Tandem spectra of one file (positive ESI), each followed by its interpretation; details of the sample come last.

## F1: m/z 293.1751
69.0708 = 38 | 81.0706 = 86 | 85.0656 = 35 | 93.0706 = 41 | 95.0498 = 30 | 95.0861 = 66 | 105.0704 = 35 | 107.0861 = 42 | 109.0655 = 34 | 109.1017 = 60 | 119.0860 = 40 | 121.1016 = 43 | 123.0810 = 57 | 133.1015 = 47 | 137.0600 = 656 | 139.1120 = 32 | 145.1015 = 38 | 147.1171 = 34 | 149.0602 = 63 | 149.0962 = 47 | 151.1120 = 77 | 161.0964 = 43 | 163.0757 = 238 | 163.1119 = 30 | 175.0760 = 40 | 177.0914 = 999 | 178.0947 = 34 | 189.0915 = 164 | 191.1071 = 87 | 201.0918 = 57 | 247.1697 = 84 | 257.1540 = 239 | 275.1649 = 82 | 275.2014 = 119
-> C17H25O4+; most likely C17H24O4 as [M+H]+. No structure assigned. Estimated probability 0.95. Retention 14.2 min.
Assigned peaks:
  81.0706 C6H9+
  93.0706 C7H9+
  95.0861 C7H11+
  107.0861 C8H11+
  109.1017 C8H13+
  121.1016 C9H13+
  123.0810 C8H11O+
  133.1015 C10H13+
  137.0600 C8H9O2+
  149.0602 C9H9O2+
  149.0962 C10H13O+
  151.1120 C10H15O+
  161.0964 C11H13O+
  163.0757 C10H11O2+
  175.0760 C11H11O2+
  177.0914 C11H13O2+
  189.0915 C12H13O2+
  191.1071 C12H15O2+
  247.1697 C16H23O2+ loss of CH2O2
  257.1540 C17H21O2+ loss of 2 H2O
  275.1649 C17H23O3+ loss of H2O
Chance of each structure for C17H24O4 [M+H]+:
  Cc1cc(O)cc2c1OC(C)(CCCC(C)C(=O)O)CC2 (22%)
  Cc1cc(O)cc2c1OC(C)(CCC=C(CO)CO)CC2 (9%)
  none of these (69%)

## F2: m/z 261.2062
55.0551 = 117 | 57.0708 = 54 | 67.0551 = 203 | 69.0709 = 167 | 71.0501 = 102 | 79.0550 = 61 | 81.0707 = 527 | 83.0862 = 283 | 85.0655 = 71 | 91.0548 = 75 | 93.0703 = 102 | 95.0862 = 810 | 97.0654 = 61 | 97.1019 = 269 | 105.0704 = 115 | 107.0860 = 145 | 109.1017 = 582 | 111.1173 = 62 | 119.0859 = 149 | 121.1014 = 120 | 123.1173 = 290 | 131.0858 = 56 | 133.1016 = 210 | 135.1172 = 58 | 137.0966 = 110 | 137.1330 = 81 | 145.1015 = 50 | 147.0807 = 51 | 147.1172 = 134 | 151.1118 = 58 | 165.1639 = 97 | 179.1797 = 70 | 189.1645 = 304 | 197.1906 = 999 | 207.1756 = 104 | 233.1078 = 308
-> C14H29O4+; most likely C14H28O4 as [M+H]+. No structure assigned. Estimated probability 0.99. Retention 14.2 min.
Assigned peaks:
  55.0551 C4H7+
  57.0708 C4H9+
  67.0551 C5H7+
  69.0709 C5H9+
  71.0501 C4H7O+
  79.0550 C6H7+
  81.0707 C6H9+
  83.0862 C6H11+
  85.0655 C5H9O+
  91.0548 C7H7+
  93.0703 C7H9+
  95.0862 C7H11+
  97.0654 C6H9O+
  97.1019 C7H13+
  105.0704 C8H9+
  107.0860 C8H11+
  109.1017 C8H13+
  111.1173 C8H15+
  119.0859 C9H11+
  121.1014 C9H13+
  123.1173 C9H15+
  131.0858 C10H11+
  133.1016 C10H13+
  135.1172 C10H15+
  137.0966 C9H13O+
  137.1330 C10H17+
  145.1015 C11H13+
  147.1172 C11H15+
  165.1639 C12H21+ loss of C2H8O4
  179.1797 C13H23+ loss of CH6O4
  189.1645 C14H21+ loss of H8O4
  197.1906 C13H25O+ loss of CH2O2 + H2O
  207.1756 C14H23O+ loss of 3 H2O
Chance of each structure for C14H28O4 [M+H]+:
  2,14-dihydroxytetradecanoic acid, O=C(O)C(O)CCCCCCCCCCCCO (43%)
  none of these (57%)

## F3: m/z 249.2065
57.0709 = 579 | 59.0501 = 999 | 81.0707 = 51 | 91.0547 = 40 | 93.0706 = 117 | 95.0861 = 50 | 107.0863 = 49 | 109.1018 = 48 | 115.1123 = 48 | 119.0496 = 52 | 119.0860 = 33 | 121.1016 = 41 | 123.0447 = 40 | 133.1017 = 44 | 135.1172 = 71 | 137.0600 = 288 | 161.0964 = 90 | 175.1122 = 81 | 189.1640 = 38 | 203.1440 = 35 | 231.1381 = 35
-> C13H29O4+; most likely C13H28O4 as [M+H]+. No structure assigned. Class: Organooxygen compounds. Estimated probability 0.99. Retention 14.3 min.
Assigned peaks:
  57.0709 C4H9+
  59.0501 C3H7O+
  81.0707 C6H9+
  91.0547 C7H7+
  93.0706 C7H9+
  95.0861 C7H11+
  107.0863 C8H11+
  109.1018 C8H13+
  115.1123 C7H15O+
  121.1016 C9H13+
  133.1017 C10H13+
  135.1172 C10H15+

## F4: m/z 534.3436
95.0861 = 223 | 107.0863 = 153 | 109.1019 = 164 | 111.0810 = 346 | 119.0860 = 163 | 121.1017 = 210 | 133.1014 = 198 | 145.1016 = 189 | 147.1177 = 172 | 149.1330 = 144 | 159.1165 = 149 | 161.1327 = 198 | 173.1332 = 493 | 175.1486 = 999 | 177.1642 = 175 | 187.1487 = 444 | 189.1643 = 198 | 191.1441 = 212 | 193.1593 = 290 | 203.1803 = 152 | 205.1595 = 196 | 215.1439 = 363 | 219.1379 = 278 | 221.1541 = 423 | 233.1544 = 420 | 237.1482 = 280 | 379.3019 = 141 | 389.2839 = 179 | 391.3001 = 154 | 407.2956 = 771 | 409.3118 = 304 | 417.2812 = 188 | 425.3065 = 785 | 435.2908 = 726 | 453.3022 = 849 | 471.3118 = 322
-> C30H48NO7+; most likely C30H44O7 as [M+NH4]+. No structure assigned. Estimated probability 0.97. Retention 14.3 min.
Assigned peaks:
  95.0861 C7H11+
  107.0863 C8H11+
  109.1019 C8H13+
  111.0810 C7H11O+
  119.0860 C9H11+
  121.1017 C9H13+
  133.1014 C10H13+
  145.1016 C11H13+
  147.1177 C11H15+
  149.1330 C11H17+
  161.1327 C12H17+
  173.1332 C13H17+
  175.1486 C13H19+
  177.1642 C13H21+
  187.1487 C14H19+
  189.1643 C14H21+
  191.1441 C13H19O+
  193.1593 C13H21O+
  203.1803 C15H23+
  205.1595 C14H21O+
  215.1439 C15H19O+
  219.1379 C14H19O2+
  221.1541 C14H21O2+
  233.1544 C15H21O2+
  379.3019 C27H39O+
  389.2839 C28H37O+
  391.3001 C28H39O+
  407.2956 C28H39O2+
  409.3118 C28H41O2+
  417.2812 C29H37O2+
  425.3065 C28H41O3+
  435.2908 C29H39O3+ loss of CH9NO4
  453.3022 C29H41O4+ loss of CH7NO3
  471.3118 C29H43O5+ loss of CH5NO2

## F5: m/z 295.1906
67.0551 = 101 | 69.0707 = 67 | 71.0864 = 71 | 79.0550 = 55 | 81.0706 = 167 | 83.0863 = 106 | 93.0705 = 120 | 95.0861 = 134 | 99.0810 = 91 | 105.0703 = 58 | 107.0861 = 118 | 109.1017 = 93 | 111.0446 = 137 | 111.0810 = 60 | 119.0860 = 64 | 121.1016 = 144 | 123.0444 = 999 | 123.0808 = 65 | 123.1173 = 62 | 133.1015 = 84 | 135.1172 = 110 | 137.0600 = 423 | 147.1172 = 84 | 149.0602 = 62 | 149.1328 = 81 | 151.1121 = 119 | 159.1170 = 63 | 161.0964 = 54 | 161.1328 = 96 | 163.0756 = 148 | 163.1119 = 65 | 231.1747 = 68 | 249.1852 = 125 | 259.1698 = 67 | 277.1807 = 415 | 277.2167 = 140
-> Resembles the [M+H-2H2O]+ spectrum of FA 18:2;O3 (m/z 293.2111); the precursor differs by +O -CH2. That gives C17H27O4+. The link is tentative. Retention 14.3 min.
Assigned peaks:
  67.0551 C5H7+
  69.0707 C5H9+
  79.0550 C6H7+
  81.0706 C6H9+
  83.0863 C6H11+
  93.0705 C7H9+
  95.0861 C7H11+
  99.0810 C6H11O+
  105.0703 C8H9+
  107.0861 C8H11+
  109.1017 C8H13+
  111.0446 C6H7O2+
  111.0810 C7H11O+
  119.0860 C9H11+
  121.1016 C9H13+
  123.0444 C7H7O2+
  123.0808 C8H11O+
  123.1173 C9H15+
  133.1015 C10H13+
  135.1172 C10H15+
  137.0600 C8H9O2+
  147.1172 C11H15+
  149.1328 C11H17+
  151.1121 C10H15O+
  159.1170 C12H15+
  161.0964 C11H13O+
  161.1328 C12H17+
  163.1119 C11H15O+
  231.1747 C16H23O+ loss of CH2O2 + H2O
  249.1852 C16H25O2+ loss of CH2O2
  259.1698 C17H23O2+ loss of 2 H2O
  277.1807 C17H25O3+ loss of H2O

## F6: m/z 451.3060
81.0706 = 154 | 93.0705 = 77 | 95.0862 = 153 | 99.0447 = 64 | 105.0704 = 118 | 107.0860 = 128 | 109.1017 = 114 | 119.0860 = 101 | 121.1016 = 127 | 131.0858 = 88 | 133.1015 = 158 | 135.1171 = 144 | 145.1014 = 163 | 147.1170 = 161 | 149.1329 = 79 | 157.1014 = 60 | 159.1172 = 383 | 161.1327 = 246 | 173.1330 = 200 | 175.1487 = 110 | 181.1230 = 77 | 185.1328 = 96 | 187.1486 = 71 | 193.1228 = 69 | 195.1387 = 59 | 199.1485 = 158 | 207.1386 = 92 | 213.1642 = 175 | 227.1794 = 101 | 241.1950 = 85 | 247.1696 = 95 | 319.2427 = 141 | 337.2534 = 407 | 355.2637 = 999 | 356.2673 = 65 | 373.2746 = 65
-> C26H43O6+; most likely C26H42O6 as [M+H]+. No structure assigned. Class: Steroids and steroid derivatives. Estimated probability 0.97. Retention 14.3 min.
Assigned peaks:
  81.0706 C6H9+
  93.0705 C7H9+
  95.0862 C7H11+
  99.0447 C5H7O2+
  105.0704 C8H9+
  107.0860 C8H11+
  109.1017 C8H13+
  119.0860 C9H11+
  121.1016 C9H13+
  131.0858 C10H11+
  133.1015 C10H13+
  135.1171 C10H15+
  145.1014 C11H13+
  147.1170 C11H15+
  149.1329 C11H17+
  157.1014 C12H13+
  159.1172 C12H15+
  161.1327 C12H17+
  173.1330 C13H17+
  175.1487 C13H19+
  181.1230 C11H17O2+
  185.1328 C14H17+
  187.1486 C14H19+
  193.1228 C12H17O2+
  195.1387 C12H19O2+
  199.1485 C15H19+
  207.1386 C13H19O2+
  213.1642 C16H21+
  227.1794 C17H23+
  241.1950 C18H25+
  247.1696 C16H23O2+
  319.2427 C24H31+
  337.2534 C24H33O+
  355.2637 C24H35O2+ loss of C2H8O4
  373.2746 C24H37O3+ loss of C2H6O3

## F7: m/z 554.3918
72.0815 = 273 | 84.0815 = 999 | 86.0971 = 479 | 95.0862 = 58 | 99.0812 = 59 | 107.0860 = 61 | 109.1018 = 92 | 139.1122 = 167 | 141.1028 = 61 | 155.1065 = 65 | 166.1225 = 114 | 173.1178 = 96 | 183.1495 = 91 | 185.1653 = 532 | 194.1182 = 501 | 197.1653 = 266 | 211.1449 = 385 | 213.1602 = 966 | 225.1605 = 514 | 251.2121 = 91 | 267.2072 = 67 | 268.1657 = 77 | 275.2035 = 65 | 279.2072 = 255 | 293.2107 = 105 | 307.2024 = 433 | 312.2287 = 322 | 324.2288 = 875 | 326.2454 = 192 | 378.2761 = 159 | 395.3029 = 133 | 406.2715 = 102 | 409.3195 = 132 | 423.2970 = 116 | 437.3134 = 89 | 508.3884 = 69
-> C28H52N5O6+; most likely C28H51N5O6 as [M+H]+. No structure assigned. Estimated probability 0.92. Retention 14.3 min.
Assigned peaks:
  72.0815 C4H10N+
  84.0815 C5H10N+
  86.0971 C5H12N+
  95.0862 C7H11+
  99.0812 C6H11O+
  107.0860 C8H11+
  109.1018 C8H13+
  139.1122 C9H15O+
  141.1028 C7H13N2O+
  155.1065 C9H15O2+
  166.1225 C10H16NO+
  173.1178 C9H17O3+
  183.1495 C10H19N2O+
  185.1653 C10H21N2O+
  194.1182 C11H16NO2+
  197.1653 C11H21N2O+
  211.1449 C11H19N2O2+
  213.1602 C11H21N2O2+
  225.1605 C12H21N2O2+
  251.2121 C15H27N2O+
  267.2072 C15H27N2O2+
  268.1657 C13H22N3O3+
  279.2072 C16H27N2O2+
  293.2107 C16H27N3O2+•
  307.2024 C17H27N2O3+
  312.2287 C16H30N3O3+
  324.2288 C17H30N3O3+
  326.2454 C17H32N3O3+
  378.2761 C21H36N3O3+
  395.3029 C21H39N4O3+
  406.2715 C22H36N3O4+
  409.3195 C22H41N4O3+
  423.2970 C22H39N4O4+
  437.3134 C23H41N4O4+
  508.3884 C27H50N5O4+ loss of CH2O2

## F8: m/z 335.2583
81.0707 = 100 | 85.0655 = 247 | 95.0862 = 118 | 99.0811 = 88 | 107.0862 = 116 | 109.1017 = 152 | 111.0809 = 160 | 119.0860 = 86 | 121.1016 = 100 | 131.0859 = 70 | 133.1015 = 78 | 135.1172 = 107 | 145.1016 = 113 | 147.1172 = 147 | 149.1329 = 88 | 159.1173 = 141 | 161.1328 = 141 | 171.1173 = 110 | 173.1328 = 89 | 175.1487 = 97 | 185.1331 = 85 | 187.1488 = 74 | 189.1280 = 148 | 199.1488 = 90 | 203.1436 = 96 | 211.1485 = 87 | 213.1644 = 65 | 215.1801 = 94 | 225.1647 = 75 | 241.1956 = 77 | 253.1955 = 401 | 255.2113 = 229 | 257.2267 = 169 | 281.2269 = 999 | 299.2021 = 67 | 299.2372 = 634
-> Level 3: related to the [M+H-H2O]+ ion of aphidicolin, CC1(CO)C(O)CCC2(C)C1CCC1CC3CC12CCC3(O)CO, with +CH2 (+14.0157 Da). That gives C21H35O3+. Treat the relationship as a lead only. Retention 14.4 min.
Assigned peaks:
  81.0707 C6H9+
  95.0862 C7H11+
  107.0862 C8H11+
  109.1017 C8H13+
  119.0860 C9H11+
  121.1016 C9H13+
  131.0859 C10H11+
  133.1015 C10H13+
  135.1172 C10H15+
  145.1016 C11H13+
  147.1172 C11H15+
  149.1329 C11H17+
  159.1173 C12H15+
  161.1328 C12H17+
  171.1173 C13H15+
  173.1328 C13H17+
  175.1487 C13H19+
  187.1488 C14H19+
  189.1280 C13H17O+
  203.1436 C14H19O+
  215.1801 C16H23+
  241.1956 C18H25+ loss of C3H10O3
  253.1955 C19H25+ loss of C2H10O3
  255.2113 C19H27+ loss of C2H8O3
  257.2267 C19H29+ loss of C2H6O3
  281.2269 C21H29+ loss of 3 H2O
  299.2372 C21H31O+ loss of 2 H2O

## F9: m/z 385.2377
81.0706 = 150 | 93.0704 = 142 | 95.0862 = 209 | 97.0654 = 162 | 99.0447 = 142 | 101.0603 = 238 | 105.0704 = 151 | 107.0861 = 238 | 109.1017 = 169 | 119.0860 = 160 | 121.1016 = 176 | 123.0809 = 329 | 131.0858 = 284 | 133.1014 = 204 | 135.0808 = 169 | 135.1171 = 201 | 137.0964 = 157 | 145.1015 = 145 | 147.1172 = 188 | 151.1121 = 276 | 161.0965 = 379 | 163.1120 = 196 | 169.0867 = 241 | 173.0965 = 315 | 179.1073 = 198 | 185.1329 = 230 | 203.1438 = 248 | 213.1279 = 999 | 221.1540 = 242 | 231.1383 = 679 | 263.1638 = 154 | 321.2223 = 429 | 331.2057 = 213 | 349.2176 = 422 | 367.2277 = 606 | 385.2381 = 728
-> The ion is C24H33O4+. Estimated probability 1.00. Retention 14.4 min.
Assigned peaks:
  81.0706 C6H9+
  93.0704 C7H9+
  95.0862 C7H11+
  97.0654 C6H9O+
  99.0447 C5H7O2+
  101.0603 C5H9O2+
  105.0704 C8H9+
  107.0861 C8H11+
  109.1017 C8H13+
  119.0860 C9H11+
  121.1016 C9H13+
  123.0809 C8H11O+
  131.0858 C10H11+
  133.1014 C10H13+
  135.0808 C9H11O+
  135.1171 C10H15+
  137.0964 C9H13O+
  145.1015 C11H13+
  147.1172 C11H15+
  151.1121 C10H15O+
  161.0965 C11H13O+
  163.1120 C11H15O+
  169.0867 C9H13O3+
  173.0965 C12H13O+
  179.1073 C11H15O2+
  185.1329 C14H17+
  203.1438 C14H19O+
  213.1279 C15H17O+
  221.1540 C14H21O2+
  231.1383 C15H19O2+
  321.2223 C23H29O+ loss of CH2O2 + H2O
  331.2057 C24H27O+ loss of 3 H2O
  349.2176 C24H29O2+ loss of 2 H2O
  367.2277 C24H31O3+ loss of H2O
  385.2381 precursor

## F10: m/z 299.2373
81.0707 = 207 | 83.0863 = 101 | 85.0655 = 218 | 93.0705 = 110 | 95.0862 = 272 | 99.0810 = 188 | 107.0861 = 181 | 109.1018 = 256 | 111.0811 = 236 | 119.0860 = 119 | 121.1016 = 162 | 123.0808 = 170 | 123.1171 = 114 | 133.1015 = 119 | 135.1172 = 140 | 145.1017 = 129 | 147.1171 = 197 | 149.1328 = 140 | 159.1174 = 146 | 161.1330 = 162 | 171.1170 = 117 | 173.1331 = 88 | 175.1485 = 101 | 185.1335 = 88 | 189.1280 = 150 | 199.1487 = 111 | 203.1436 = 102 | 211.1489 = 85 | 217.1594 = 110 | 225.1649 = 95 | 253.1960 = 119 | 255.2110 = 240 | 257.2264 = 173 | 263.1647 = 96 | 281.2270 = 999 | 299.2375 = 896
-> The ion is C21H31O+. Estimated probability 1.00. May be an in-source fragment of F8. Retention 14.4 min.
Assigned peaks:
  81.0707 C6H9+
  83.0863 C6H11+
  85.0655 C5H9O+
  93.0705 C7H9+
  95.0862 C7H11+
  99.0810 C6H11O+
  107.0861 C8H11+
  109.1018 C8H13+
  111.0811 C7H11O+
  119.0860 C9H11+
  121.1016 C9H13+
  123.0808 C8H11O+
  123.1171 C9H15+
  133.1015 C10H13+
  135.1172 C10H15+
  145.1017 C11H13+
  147.1171 C11H15+
  149.1328 C11H17+
  159.1174 C12H15+
  161.1330 C12H17+
  171.1170 C13H15+
  173.1331 C13H17+
  175.1485 C13H19+
  185.1335 C14H17+
  189.1280 C13H17O+
  199.1487 C15H19+
  203.1436 C14H19O+ loss of C7H12
  211.1489 C16H19+ loss of C5H12O
  217.1594 C15H21O+ loss of C6H10
  225.1649 C17H21+ loss of C4H10O
  253.1960 C19H25+ loss of C2H6O
  255.2110 C19H27+ loss of C2H4O
  257.2264 C19H29+ loss of C2H2O
  281.2270 C21H29+ loss of H2O
  299.2375 precursor

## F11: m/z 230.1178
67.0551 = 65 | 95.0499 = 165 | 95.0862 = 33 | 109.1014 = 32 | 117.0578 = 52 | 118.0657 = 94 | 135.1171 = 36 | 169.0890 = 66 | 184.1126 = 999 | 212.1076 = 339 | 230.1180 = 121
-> C14H16NO2+; most likely C14H15NO2 as [M+H]+. No structure assigned. Class: Indoles and derivatives. Estimated probability 1.00. Retention 14.4 min.
Assigned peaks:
  67.0551 C5H7+
  95.0499 C6H7O+
  118.0657 C8H8N+
  184.1126 C13H14N+ loss of CH2O2
  212.1076 C14H14NO+ loss of H2O
  230.1180 precursor
Chance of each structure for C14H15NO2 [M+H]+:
  CC1(C)CC1(C(=O)O)c1c[nH]c2ccccc12 (7%)
  CC1(C)CC1(C(=O)O)c1cc2ccccc2[nH]1 (4%)
  none of these (89%)

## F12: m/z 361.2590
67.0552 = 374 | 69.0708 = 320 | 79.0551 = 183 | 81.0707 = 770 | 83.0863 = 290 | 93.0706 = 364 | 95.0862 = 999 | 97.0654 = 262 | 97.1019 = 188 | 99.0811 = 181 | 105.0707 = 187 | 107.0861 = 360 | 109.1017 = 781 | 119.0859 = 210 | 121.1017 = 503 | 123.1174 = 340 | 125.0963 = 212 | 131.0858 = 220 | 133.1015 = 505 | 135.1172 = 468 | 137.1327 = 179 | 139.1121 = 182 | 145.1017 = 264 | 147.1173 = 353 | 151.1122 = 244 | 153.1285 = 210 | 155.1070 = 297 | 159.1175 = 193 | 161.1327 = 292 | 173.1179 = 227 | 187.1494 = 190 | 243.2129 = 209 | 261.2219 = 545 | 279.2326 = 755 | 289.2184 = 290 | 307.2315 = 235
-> C19H37O6+; most likely C19H36O6 as [M+H]+. No structure assigned. Estimated probability 0.98. Retention 14.4 min.
Assigned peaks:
  67.0552 C5H7+
  69.0708 C5H9+
  79.0551 C6H7+
  81.0707 C6H9+
  83.0863 C6H11+
  93.0706 C7H9+
  95.0862 C7H11+
  97.0654 C6H9O+
  97.1019 C7H13+
  99.0811 C6H11O+
  105.0707 C8H9+
  107.0861 C8H11+
  109.1017 C8H13+
  119.0859 C9H11+
  121.1017 C9H13+
  123.1174 C9H15+
  125.0963 C8H13O+
  131.0858 C10H11+
  133.1015 C10H13+
  135.1172 C10H15+
  137.1327 C10H17+
  139.1121 C9H15O+
  145.1017 C11H13+
  147.1173 C11H15+
  151.1122 C10H15O+
  153.1285 C10H17O+
  155.1070 C9H15O2+
  159.1175 C12H15+
  161.1327 C12H17+
  173.1179 C9H17O3+
  187.1494 C14H19+
  243.2129 C18H27+
  261.2219 C18H29O+
  279.2326 C18H31O2+ loss of CH6O4
  289.2184 C19H29O2+ loss of H8O4

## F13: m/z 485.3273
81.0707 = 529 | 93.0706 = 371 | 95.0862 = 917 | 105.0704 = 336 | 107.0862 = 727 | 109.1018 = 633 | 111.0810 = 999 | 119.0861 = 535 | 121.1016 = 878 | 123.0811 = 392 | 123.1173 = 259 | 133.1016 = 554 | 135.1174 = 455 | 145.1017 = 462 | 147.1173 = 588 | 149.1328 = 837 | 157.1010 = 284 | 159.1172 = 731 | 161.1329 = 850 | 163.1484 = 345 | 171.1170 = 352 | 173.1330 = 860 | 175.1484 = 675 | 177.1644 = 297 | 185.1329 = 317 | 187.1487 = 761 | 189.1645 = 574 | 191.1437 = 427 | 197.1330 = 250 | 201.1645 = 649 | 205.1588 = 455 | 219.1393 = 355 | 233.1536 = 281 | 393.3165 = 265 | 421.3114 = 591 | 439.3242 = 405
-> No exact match. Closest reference: ilexgeninA, CC1CCC2(C(=O)O)CCC3(C)C(=CCC4C5(C)CCC(O)C(C)(C(=O)O)C5CCC43C)C2C1(C)O ([M+H]+ 503.3367), shifted by -18.0106 (-H2O). That gives C30H45O5+. The formula is firmer than the structure. Retention 14.4 min.
Assigned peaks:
  81.0707 C6H9+
  93.0706 C7H9+
  95.0862 C7H11+
  105.0704 C8H9+
  107.0862 C8H11+
  109.1018 C8H13+
  119.0861 C9H11+
  121.1016 C9H13+
  133.1016 C10H13+
  135.1174 C10H15+
  145.1017 C11H13+
  147.1173 C11H15+
  149.1328 C11H17+
  157.1010 C12H13+
  159.1172 C12H15+
  161.1329 C12H17+
  163.1484 C12H19+
  171.1170 C13H15+
  173.1330 C13H17+
  175.1484 C13H19+
  177.1644 C13H21+
  185.1329 C14H17+
  187.1487 C14H19+
  189.1645 C14H21+
  201.1645 C15H21+
  219.1393 C14H19O2+
  393.3165 C28H41O+ loss of C2H4O4
  421.3114 C29H41O2+ loss of CH2O2 + H2O
  439.3242 C29H43O3+ loss of CH2O2

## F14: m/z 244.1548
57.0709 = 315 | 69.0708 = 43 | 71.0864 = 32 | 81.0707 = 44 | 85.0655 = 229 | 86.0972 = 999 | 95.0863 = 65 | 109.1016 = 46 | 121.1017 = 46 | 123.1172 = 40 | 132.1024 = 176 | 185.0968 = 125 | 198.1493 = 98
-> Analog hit: a known compound | CCCCC(=O)NC(CC(C)C)C(=O)O | [M+H]+ | delta +27.9949 | +CO. Ion C12H22NO4+, neutral C12H21NO4. Treat the relationship as a lead only. Retention 14.4 min.
Assigned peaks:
  57.0709 C4H9+
  69.0708 C5H9+
  81.0707 C6H9+
  85.0655 C5H9O+
  86.0972 C5H12N+
  95.0863 C7H11+
  109.1016 C8H13+
  121.1017 C9H13+
  132.1024 C6H14NO2+
  198.1493 C11H20NO2+ loss of CH2O2

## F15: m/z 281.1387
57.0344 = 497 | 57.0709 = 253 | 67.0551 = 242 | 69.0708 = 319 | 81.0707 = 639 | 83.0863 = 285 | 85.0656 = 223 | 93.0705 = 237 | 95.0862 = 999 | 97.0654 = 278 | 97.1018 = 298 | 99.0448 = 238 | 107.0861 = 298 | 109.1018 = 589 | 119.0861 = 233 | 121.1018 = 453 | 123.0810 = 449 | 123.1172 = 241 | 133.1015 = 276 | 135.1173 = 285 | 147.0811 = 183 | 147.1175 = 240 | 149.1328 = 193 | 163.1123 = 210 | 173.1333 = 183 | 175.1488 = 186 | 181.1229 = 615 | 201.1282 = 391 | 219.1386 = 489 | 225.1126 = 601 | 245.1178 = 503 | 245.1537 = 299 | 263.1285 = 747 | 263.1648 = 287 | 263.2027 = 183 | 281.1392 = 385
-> C15H21O5+; most likely C15H20O5 as [M+H]+. No structure assigned. Estimated probability 0.84. Retention 14.4 min.
Assigned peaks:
  57.0344 C3H5O+
  57.0709 C4H9+
  67.0551 C5H7+
  69.0708 C5H9+
  81.0707 C6H9+
  83.0863 C6H11+
  85.0656 C5H9O+
  93.0705 C7H9+
  95.0862 C7H11+
  97.0654 C6H9O+
  97.1018 C7H13+
  99.0448 C5H7O2+
  107.0861 C8H11+
  109.1018 C8H13+
  119.0861 C9H11+
  121.1018 C9H13+
  123.0810 C8H11O+
  123.1172 C9H15+
  133.1015 C10H13+
  135.1173 C10H15+
  147.0811 C10H11O+
  147.1175 C11H15+
  149.1328 C11H17+
  163.1123 C11H15O+
  173.1333 C13H17+
  175.1488 C13H19+
  181.1229 C11H17O2+
  201.1282 C14H17O+ loss of CH4O4
  219.1386 C14H19O2+ loss of CH2O3
  225.1126 C12H17O4+ loss of C3H4O
  245.1178 C15H17O3+ loss of 2 H2O
  263.1285 C15H19O4+ loss of H2O
  281.1392 precursor

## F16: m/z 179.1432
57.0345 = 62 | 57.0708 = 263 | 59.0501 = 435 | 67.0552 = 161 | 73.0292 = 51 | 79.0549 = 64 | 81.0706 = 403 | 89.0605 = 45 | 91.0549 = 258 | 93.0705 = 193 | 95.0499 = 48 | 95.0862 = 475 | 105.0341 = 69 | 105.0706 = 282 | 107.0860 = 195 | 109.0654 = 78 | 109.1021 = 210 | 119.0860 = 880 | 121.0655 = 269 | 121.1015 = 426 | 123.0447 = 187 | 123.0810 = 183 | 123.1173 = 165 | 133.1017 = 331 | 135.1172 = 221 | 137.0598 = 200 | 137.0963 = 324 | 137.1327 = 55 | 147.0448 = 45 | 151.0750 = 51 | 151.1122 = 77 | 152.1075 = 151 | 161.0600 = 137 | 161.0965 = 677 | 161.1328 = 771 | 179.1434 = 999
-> The ion is C12H19O+. Estimated probability 1.00. Retention 14.5 min.
Assigned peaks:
  57.0345 C3H5O+
  57.0708 C4H9+
  59.0501 C3H7O+
  67.0552 C5H7+
  79.0549 C6H7+
  81.0706 C6H9+ loss of C6H10O
  91.0549 C7H7+ loss of C5H12O
  93.0705 C7H9+ loss of C5H10O
  95.0499 C6H7O+ loss of C6H12
  95.0862 C7H11+ loss of C5H8O
  105.0706 C8H9+ loss of C4H10O
  107.0860 C8H11+ loss of C4H8O
  109.0654 C7H9O+ loss of C5H10
  109.1021 C8H13+ loss of C4H6O
  119.0860 C9H11+ loss of C3H8O
  121.0655 C8H9O+ loss of C4H10
  121.1015 C9H13+ loss of C3H6O
  123.0810 C8H11O+ loss of C4H8
  123.1173 C9H15+ loss of C3H4O
  133.1017 C10H13+ loss of C2H6O
  135.1172 C10H15+ loss of C2H4O
  137.0963 C9H13O+ loss of C3H6
  137.1327 C10H17+ loss of C2H2O
  151.1122 C10H15O+ loss of C2H4
  161.1328 C12H17+ loss of H2O
  179.1434 precursor

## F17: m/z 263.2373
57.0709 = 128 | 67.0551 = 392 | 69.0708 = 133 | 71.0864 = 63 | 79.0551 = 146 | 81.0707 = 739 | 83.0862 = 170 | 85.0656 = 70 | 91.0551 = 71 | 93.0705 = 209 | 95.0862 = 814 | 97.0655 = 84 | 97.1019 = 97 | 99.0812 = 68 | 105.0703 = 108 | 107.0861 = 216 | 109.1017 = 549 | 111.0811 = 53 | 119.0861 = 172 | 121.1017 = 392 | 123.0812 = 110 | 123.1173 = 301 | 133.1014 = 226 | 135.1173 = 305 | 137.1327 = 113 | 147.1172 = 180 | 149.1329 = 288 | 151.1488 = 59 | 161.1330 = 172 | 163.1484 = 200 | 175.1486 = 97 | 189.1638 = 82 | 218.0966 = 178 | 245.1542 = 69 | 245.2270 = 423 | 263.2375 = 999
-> The ion is C18H31O+. Class: Fatty Acyls. Estimated probability 1.00. Retention 14.5 min.
Assigned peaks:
  57.0709 C4H9+
  67.0551 C5H7+
  69.0708 C5H9+
  71.0864 C5H11+
  79.0551 C6H7+
  81.0707 C6H9+
  83.0862 C6H11+
  85.0656 C5H9O+
  91.0551 C7H7+
  93.0705 C7H9+
  95.0862 C7H11+
  97.0655 C6H9O+
  97.1019 C7H13+
  99.0812 C6H11O+
  105.0703 C8H9+
  107.0861 C8H11+
  109.1017 C8H13+
  111.0811 C7H11O+
  119.0861 C9H11+
  121.1017 C9H13+
  123.0812 C8H11O+
  123.1173 C9H15+
  133.1014 C10H13+
  135.1173 C10H15+
  137.1327 C10H17+
  147.1172 C11H15+
  149.1329 C11H17+
  151.1488 C11H19+
  161.1330 C12H17+
  163.1484 C12H19+
  175.1486 C13H19+ loss of C5H12O
  189.1638 C14H21+ loss of C4H10O
  245.2270 C18H29+ loss of H2O
  263.2375 precursor

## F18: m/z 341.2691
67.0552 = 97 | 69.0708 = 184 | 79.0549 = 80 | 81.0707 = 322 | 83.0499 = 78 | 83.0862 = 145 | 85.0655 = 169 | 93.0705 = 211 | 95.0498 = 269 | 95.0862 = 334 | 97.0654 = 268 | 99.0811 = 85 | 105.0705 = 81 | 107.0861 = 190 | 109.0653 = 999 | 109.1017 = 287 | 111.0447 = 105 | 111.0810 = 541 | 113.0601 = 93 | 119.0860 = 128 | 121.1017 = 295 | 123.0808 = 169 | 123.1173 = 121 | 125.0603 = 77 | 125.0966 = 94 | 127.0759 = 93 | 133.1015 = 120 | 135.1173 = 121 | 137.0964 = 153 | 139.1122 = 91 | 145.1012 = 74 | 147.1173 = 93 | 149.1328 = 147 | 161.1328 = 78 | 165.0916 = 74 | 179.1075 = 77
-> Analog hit: methyl (2E,4E,8E)-7,13-dihydroxy-4,8,12-trimethyltetradeca-2,4,8-trienoate | COC(=O)C=CC(C)=CCC(O)C(C)=CCCC(C)C(C)O | [M+H]+ | delta +30.0470 | +C2H6. Ion C20H37O4+, neutral C20H36O4. The formula is firmer than the structure. Retention 14.5 min.
Assigned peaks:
  67.0552 C5H7+
  69.0708 C5H9+
  79.0549 C6H7+
  81.0707 C6H9+
  83.0499 C5H7O+
  83.0862 C6H11+
  85.0655 C5H9O+
  93.0705 C7H9+
  95.0498 C6H7O+
  95.0862 C7H11+
  97.0654 C6H9O+
  99.0811 C6H11O+
  105.0705 C8H9+
  107.0861 C8H11+
  109.0653 C7H9O+
  109.1017 C8H13+
  111.0810 C7H11O+
  113.0601 C6H9O2+
  119.0860 C9H11+
  121.1017 C9H13+
  123.0808 C8H11O+
  123.1173 C9H15+
  125.0966 C8H13O+
  127.0759 C7H11O2+
  133.1015 C10H13+
  135.1173 C10H15+
  139.1122 C9H15O+
  145.1012 C11H13+
  147.1173 C11H15+
  149.1328 C11H17+
  161.1328 C12H17+
  165.0916 C10H13O2+

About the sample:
Sample origin: Mus musculus
Acquired on: Q-Exactive
Study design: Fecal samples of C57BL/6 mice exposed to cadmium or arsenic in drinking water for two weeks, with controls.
Sample: medium: drinking water; material: feces; time: 2 weeks exposure; method: nanoLC Q-Exactive positive DDA; strain: C57BL/6
Title: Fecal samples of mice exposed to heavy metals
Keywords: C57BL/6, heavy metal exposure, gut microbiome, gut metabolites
